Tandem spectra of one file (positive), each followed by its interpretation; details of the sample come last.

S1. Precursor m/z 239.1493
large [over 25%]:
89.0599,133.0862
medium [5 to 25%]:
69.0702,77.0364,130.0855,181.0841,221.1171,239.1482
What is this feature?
Ion formula C10H23O6+; adduct and structure open. Class: Organooxygen compounds. May be an in-source fragment. RT = 5.7 min.
Peaks:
- 69.0702 C5H9+ (loss of C5H14O6)
- 89.0599 C4H9O2+ (loss of C6H14O4)
- 133.0862 C6H13O3+ (loss of C4H10O3)
- 239.1482 C10H23O6+ precursor

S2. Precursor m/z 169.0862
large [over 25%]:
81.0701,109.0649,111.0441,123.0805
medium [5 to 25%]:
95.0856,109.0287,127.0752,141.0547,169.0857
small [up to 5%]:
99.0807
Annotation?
C9H13O3+; most likely C9H12O3 as [M+H]+. No structure assigned. RT = 2.0 min.
Candidates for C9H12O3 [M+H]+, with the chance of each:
- 3-methyl-2-(3-oxobutyl)-2H-furan-5-one, CC(=O)CCC1OC(=O)C=C1C: 24%
- CC(=O)CCC1=C(C)COC1=O (in silico): 8%
- 3,5-dimethyl-5-(2-oxopropyl)furan-2-one, CC(=O)CC1(C)C=C(C)C(=O)O1: 5%
- 2-(3-oxobutyl)cyclopentane-1,3-dione, CC(=O)CCC1C(=O)CCC1=O: 3%
- other: 60%
Peaks:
- 81.0701 C6H9+ (loss of C3H4O3)
- 95.0856 C7H11+ (loss of C2H2O3)
- 99.0807 C6H11O+ (loss of C3H2O2)
- 109.0287 C6H5O2+ (loss of C3H8O)
- 109.0649 C7H9O+ (loss of C2H4O2)
- 111.0441 C6H7O2+ (loss of C3H6O)
- 123.0805 C8H11O+ (loss of CH2O2)
- 127.0752 C7H11O2+ (loss of C2H2O)
- 141.0547 C7H9O3+ (loss of C2H4)
- 169.0857 C9H13O3+ precursor

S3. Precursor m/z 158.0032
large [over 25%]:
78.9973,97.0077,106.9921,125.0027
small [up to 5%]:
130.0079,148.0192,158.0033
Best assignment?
No annotation. RT = 2.3 min

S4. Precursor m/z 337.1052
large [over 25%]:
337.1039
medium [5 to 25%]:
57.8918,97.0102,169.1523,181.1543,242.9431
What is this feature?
Not annotated. RT = 3.1 min

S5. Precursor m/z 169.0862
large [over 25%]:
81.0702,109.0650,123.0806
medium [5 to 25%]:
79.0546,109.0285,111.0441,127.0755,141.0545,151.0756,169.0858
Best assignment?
C9H13O3+; most likely C9H12O3 as [M+H]+. No structure assigned. RT = 2.7 min.
Candidates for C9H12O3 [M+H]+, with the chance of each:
- 3-methyl-2-(3-oxobutyl)-2H-furan-5-one, CC(=O)CCC1OC(=O)C=C1C: 24%
- CC(=O)CCC1=C(C)COC1=O (in silico): 8%
- 3,5-dimethyl-5-(2-oxopropyl)furan-2-one, CC(=O)CC1(C)C=C(C)C(=O)O1: 5%
- 2-(3-oxobutyl)cyclopentane-1,3-dione, CC(=O)CCC1C(=O)CCC1=O: 3%
- other: 60%
Peaks:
- 79.0546 C6H7+ (loss of C3H6O3)
- 81.0702 C6H9+ (loss of C3H4O3)
- 109.0285 C6H5O2+ (loss of C3H8O)
- 109.0650 C7H9O+ (loss of C2H4O2)
- 111.0441 C6H7O2+ (loss of C3H6O)
- 123.0806 C8H11O+ (loss of CH2O2)
- 127.0755 C7H11O2+ (loss of C2H2O)
- 141.0545 C7H9O3+ (loss of C2H4)
- 151.0756 C9H11O2+ (loss of H2O)
- 169.0858 C9H13O3+ precursor

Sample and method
Acquired on: Q Exactive
Run type: blank
Project: 05122022 Osteoarthritis plasma
Keywords: plasma, arthritis
Accession: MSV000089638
